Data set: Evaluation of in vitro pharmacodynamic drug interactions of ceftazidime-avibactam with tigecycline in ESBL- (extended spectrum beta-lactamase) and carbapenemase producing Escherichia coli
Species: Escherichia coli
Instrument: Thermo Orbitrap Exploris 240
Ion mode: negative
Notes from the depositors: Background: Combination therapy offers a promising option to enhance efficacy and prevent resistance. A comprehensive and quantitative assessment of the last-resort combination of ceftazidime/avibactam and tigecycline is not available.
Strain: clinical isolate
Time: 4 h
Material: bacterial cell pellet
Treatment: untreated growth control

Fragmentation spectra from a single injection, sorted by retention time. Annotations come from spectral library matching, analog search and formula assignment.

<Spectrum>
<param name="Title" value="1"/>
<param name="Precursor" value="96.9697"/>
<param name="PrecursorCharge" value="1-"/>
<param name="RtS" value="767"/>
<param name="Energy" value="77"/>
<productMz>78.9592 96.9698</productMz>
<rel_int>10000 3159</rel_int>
<ann>"O3P- loss of H2O" "H2O4P- precursor"</ann>
</Spectrum>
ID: Ion formula H2O4P-; adduct and structure open. May be an in-source fragment. (p = 0.98)

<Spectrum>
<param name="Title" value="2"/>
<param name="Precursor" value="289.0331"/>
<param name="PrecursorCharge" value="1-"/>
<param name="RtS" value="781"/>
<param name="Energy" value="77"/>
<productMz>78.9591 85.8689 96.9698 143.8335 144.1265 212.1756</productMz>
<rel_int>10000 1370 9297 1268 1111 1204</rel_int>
<ann>"O3P-" "" "H2O4P-" "" "" ""</ann>
</Spectrum>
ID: Ion C7H14O10P-, likely [M-H]- of C7H15O10P; structure open. (p = 0.96).
Ranked candidates for C7H15O10P [M-H]-: 0.44 glycero-manno-heptose 7-phosphate, O=P(O)(O)OCC(O)C1OC(O)C(O)C(O)C1O | 0.05 Sedoheptulose 7-phosphate, O=C(CO)C(O)C(O)C(O)C(O)COP(=O)(O)O | 0.04 glycero-manno-heptose 1-phosphate, O=P(O)(O)OC1OC(C(O)CO)C(O)C(O)C1O | 0.47 not listed

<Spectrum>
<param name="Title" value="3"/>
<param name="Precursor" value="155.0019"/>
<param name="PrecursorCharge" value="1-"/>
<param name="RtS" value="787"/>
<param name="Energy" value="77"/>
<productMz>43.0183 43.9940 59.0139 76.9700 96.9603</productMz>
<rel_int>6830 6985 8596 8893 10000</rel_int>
<ann>"C2H3O-" "" "C2H3O2- loss of CH4O3S" "CHO2S- loss of C2H6O3" "HO4S- loss of C3H6O"</ann>
</Spectrum>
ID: Ion formula C3H7O5S-; adduct and structure open. (p = 0.94).
Ranked candidates for C3H8O5S [M-H]-: 0.14 2-hydroxypropan-2-yl hydrogen sulfate, CC(C)(O)OS(=O)(=O)O | 0.04 LLQ, O=S(=O)(O)CC(O)CO | 0.82 not listed

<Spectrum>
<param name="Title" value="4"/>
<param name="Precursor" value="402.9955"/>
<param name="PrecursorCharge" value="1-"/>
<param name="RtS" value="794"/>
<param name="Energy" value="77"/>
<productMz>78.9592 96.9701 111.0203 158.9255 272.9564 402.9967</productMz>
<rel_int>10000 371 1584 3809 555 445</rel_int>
<ann>"O3P- metaphosphate" "H2O4P- dihydrogen phosphate" "C4H3N2O2- (piece *n1ccc(=O)[nH]c1=O)" "" "" "C9H13N2O12P2- precursor"</ann>
</Spectrum>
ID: [M-H]- of Uridine 5'-diphosphate (C9H14N2O12P2); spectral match. O=c1ccn(C2OC(COP(=O)(O)OP(=O)(O)O)C(O)C2O)c(=O)[nH]1 A positional isomer or stereoisomer could give the same spectrum. Compound class: Nucleosides, nucleotides, and analogues > Pyrimidine nucleotides.

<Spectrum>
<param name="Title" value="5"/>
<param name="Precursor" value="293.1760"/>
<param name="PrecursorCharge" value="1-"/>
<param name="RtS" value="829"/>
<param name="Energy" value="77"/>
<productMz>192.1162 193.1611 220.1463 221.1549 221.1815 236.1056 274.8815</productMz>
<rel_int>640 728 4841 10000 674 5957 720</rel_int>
<ann>"" "" "C14H20O2-•" "C14H21O2- loss of C3H4O2" "" "C13H16O4-•" ""</ann>
</Spectrum>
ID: The ion is best explained as C17H25O4-.

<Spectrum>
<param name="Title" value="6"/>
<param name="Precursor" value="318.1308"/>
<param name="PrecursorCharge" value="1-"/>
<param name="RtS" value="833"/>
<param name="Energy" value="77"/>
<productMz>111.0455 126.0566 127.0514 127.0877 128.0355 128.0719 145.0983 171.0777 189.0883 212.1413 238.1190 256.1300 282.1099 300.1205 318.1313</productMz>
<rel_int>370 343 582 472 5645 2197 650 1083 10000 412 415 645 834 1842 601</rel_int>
<ann>"" "" "C5H7N2O2-" "C6H11N2O-" "C5H6NO3-" "C6H10NO2-" "C6H13N2O2-" "C7H11N2O3-" "C7H13N2O4-" "C10H18N3O2-" "C11H16N3O3- loss of CH4O4" "C11H18N3O4- loss of CH2O3" "C12H16N3O5- loss of 2 H2O" "C12H18N3O6- loss of H2O" "C12H20N3O7- precursor"</ann>
</Spectrum>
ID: Ion formula C12H20N3O7-; adduct and structure open. Class: Carboxylic acids and derivatives. (p = 1.00)

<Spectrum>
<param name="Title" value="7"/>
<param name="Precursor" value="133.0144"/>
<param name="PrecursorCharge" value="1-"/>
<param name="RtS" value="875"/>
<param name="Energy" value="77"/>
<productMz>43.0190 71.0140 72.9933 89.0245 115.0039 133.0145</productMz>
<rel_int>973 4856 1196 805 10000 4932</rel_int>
<ann>"C2H3O- loss of C2H2O4" "C3H3O2- loss of CH2O3" "C2HO3- loss of C2H4O2" "C3H5O3- loss of CO2" "C4H3O4- loss of H2O" "C4H5O5- precursor"</ann>
</Spectrum>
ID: Putatively Malic acid (C4H6O5, [M-H]-): O=C(O)CC(O)C(=O)O. Compound class: Hydroxy acids and derivatives.

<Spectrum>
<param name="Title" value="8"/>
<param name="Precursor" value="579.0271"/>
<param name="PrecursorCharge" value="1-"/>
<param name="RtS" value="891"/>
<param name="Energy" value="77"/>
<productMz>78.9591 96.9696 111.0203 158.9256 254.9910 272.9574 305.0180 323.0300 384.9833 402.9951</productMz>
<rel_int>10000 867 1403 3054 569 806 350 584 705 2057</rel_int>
<ann>"O3P-" "H2O4P-" "C4H3N2O2-" "" "C6H8O9P-" "C5H7O9P2-" "C9H10N2O8P-" "" "C9H11N2O11P2-" "C9H13N2O12P2-"</ann>
</Spectrum>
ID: [M-H]-, C15H22N2O18P2, O=C(O)C1OC(OP(=O)(O)OP(=O)(O)OCC2OC(n3ccc(O)nc3=O)C(O)C2O)C(O)C(O)C1O, Uridine 5'-diphosphoglucuronic acid [level 2] No standard was run, so an isomer is possible. (Pyrimidine nucleotides)

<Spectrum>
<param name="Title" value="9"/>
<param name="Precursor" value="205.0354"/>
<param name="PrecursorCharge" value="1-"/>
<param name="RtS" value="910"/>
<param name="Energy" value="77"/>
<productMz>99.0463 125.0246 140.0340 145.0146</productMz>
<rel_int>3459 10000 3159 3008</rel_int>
<ann>"" "C6H5O3- loss of CH4O4" "" "C5H5O5- loss of C2H4O2"</ann>
</Spectrum>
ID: Ion formula C7H9O7-; adduct and structure open. (p = 1.00)

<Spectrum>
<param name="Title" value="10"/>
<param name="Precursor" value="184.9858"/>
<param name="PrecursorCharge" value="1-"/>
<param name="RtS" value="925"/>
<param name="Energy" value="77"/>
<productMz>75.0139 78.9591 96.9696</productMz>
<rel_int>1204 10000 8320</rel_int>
<ann>"" "O3P-" "H2O4P- loss of C3H4O3"</ann>
</Spectrum>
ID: Ion C3H6O7P-, likely [M-H]- of C3H7O7P; structure open. (p = 0.97).
Ranked candidates for C3H7O7P [M-H]-: 0.11 3-phosphoglyceric acid, O=C(O)C(O)COP(=O)(O)O | 0.11 2-phosphoglyceric acid, O=C(O)C(CO)OP(=O)(O)O | 0.78 not listed

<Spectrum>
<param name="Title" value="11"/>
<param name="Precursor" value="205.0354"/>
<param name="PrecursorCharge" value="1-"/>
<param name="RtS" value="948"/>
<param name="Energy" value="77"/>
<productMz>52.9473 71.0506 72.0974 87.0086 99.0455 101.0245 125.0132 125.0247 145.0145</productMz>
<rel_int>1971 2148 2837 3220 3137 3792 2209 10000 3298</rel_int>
<ann>"" "C4H7O-" "" "C3H3O3-" "C5H7O2-" "C4H5O3-" "" "C6H5O3- loss of CH4O4" "C5H5O5- loss of C2H4O2"</ann>
</Spectrum>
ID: Ion formula C7H9O7-; adduct and structure open. Class: Carboxylic acids and derivatives. (p = 1.00)

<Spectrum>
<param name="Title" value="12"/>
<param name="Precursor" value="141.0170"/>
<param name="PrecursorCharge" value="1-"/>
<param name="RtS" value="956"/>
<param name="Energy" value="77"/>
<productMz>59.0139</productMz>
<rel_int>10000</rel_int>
<ann>"C2H3O2- loss of C2H3NaO2"</ann>
</Spectrum>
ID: Ion formula C4H6NaO4-; adduct and structure open. This ion alone may not settle the call. (p = 0.92)

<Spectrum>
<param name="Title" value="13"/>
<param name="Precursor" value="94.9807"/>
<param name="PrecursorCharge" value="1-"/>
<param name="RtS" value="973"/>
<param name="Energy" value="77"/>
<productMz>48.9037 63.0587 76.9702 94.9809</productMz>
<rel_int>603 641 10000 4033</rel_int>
<ann>"" "" "CHO2S- loss of H2O" "CH3O3S- precursor"</ann>
</Spectrum>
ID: Ion formula CH3O3S-; adduct and structure open. (p = 0.93).
Ranked candidates for CH4O3S [M-H]-: 0.08 C=S(=O)(O)O | 0.06 Methanesulfonic acid, CS(=O)(=O)O | 0.03 hydroxymethanesulfinic acid, O=S(O)CO | 0.83 not listed

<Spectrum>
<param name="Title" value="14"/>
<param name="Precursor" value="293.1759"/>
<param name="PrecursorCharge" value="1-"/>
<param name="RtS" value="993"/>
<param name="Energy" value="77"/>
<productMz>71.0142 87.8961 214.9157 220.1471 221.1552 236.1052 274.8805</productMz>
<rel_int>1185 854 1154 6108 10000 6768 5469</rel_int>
<ann>"C3H3O2-" "" "" "C14H20O2-•" "C14H21O2- loss of C3H4O2" "C13H16O4-•" ""</ann>
</Spectrum>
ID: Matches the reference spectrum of 6-Gingerol. Formula C17H26O4, ion [M-H]-, structure CCCCCC(O)CC(=O)CCc1ccc(O)c(OC)c1. Belongs to Benzenoids > Phenols.

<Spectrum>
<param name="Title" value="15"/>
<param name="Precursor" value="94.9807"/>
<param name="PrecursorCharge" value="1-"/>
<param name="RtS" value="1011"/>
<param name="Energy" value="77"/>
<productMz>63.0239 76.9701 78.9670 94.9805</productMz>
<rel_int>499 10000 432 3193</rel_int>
<ann>"" "CHO2S- loss of H2O" "" "CH3O3S- precursor"</ann>
</Spectrum>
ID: Ion formula CH3O3S-; adduct and structure open. (p = 0.92).
Ranked candidates for CH4O3S [M-H]-: 0.28 Methanesulfonic acid, CS(=O)(=O)O | 0.04 C=S(=O)(O)O | 0.68 not listed

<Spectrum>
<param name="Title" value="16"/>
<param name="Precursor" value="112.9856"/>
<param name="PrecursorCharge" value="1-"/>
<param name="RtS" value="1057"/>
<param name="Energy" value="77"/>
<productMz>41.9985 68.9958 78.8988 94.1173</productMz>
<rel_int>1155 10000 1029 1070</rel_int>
<ann>"" "CF3- loss of CO2" "" ""</ann>
</Spectrum>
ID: Ion C2F3O2-, likely [M-H]- of C2HF3O2; structure open. Class: Carboxylic acids and derivatives. (p = 0.98).
Ranked candidates for C2HF3O2 [M-H]-: 0.49 Trifluoroacetic acid, O=C(O)C(F)(F)F | 0.11 2,2-difluoro-2-hydroxyacetyl fluoride, O=C(F)C(O)(F)F | 0.05 3,3,4-trifluorodioxetane, FC1OOC1(F)F | 0.35 not listed

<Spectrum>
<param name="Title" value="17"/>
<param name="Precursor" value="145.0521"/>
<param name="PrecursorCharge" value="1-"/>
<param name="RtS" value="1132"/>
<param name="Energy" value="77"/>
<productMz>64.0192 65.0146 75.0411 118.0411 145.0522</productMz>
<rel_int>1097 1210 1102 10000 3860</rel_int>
<ann>"C4H2N- loss of C3H3N3" "C3HN2- loss of C4H4N2" "" "C6H4N3- loss of HCN" "C7H5N4- precursor"</ann>
</Spectrum>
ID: Ion C7H5N4-, likely [M-H]- of C7H6N4; structure open. (p = 0.98)

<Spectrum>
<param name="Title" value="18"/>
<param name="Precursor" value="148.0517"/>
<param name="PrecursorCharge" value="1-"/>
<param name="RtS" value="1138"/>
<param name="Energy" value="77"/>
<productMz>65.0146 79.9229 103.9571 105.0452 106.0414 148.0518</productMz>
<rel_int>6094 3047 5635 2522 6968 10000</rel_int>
<ann>"C3HN2- loss of C4H5NO" "" "" "C6H5N2- loss of HNCO" "C5H4N3- loss of C2H2O" "C7H6N3O- precursor"</ann>
</Spectrum>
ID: Ion C7H6N3O-, likely [M-H]- of C7H7N3O; structure open. (p = 0.93).
Ranked candidates for C7H7N3O [M-H]-: 0.10 5-methyl-1H-pyrazolo[1,5-a]pyrimidin-7-one, Cc1cc(=O)n2[nH]ccc2n1 | 0.03 4-amino-6-methyl-2-oxo-1H-pyridine-3-carbonitrile, Cc1cc(N)c(C#N)c(=O)[nH]1 | 0.87 not listed

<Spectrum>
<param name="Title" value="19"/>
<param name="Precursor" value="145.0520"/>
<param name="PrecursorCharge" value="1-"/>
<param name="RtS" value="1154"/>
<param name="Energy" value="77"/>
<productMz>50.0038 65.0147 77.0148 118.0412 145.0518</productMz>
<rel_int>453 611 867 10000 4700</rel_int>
<ann>"C3N- loss of C4H5N3" "C3HN2- loss of C4H4N2" "C4HN2- loss of C3H4N2" "C6H4N3- loss of HCN" "C7H5N4- precursor"</ann>
</Spectrum>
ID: Ion C7H5N4-, likely [M-H]- of C7H6N4; structure open. (p = 0.99)

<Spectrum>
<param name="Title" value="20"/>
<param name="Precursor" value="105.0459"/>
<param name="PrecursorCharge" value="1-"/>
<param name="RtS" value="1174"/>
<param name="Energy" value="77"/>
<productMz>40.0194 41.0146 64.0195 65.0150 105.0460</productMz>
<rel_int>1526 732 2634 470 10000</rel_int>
<ann>"C2H2N- loss of C4H3N" "" "C4H2N- loss of C2H3N" "C3HN2- loss of C3H4" "C6H5N2- precursor"</ann>
</Spectrum>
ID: Ion formula C6H5N2-; adduct and structure open. (p = 0.98)

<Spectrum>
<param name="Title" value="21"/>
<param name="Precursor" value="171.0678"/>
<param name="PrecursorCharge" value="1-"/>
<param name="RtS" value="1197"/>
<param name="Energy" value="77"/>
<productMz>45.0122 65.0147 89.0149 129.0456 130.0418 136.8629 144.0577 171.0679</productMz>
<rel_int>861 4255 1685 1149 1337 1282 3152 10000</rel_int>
<ann>"" "C3HN2-" "" "C8H5N2- loss of CH2N2" "C7H4N3- loss of C2H3N" "" "C8H6N3- loss of HCN" "C9H7N4- precursor"</ann>
</Spectrum>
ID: Ion C9H7N4-, likely [M-H]- of C9H8N4; structure open. (p = 0.90).
Ranked candidates for C9H8N4 [M-H]-: 0.10 2-ethylpropane-1,1,3,3-tetracarbonitrile, CCC(C(C#N)C#N)C(C#N)C#N | 0.10 2,2-dimethylpropane-1,1,3,3-tetracarbonitrile, CC(C)(C(C#N)C#N)C(C#N)C#N | 0.09 2-amino-4,6-dimethylpyridine-3,5-dicarbonitrile, Cc1nc(N)c(C#N)c(C)c1C#N | 0.03 4-amino-2-methylpenta-1,3-diene-1,1,3-tricarbonitrile, CC(N)=C(C#N)C(C)=C(C#N)C#N | 0.68 not listed
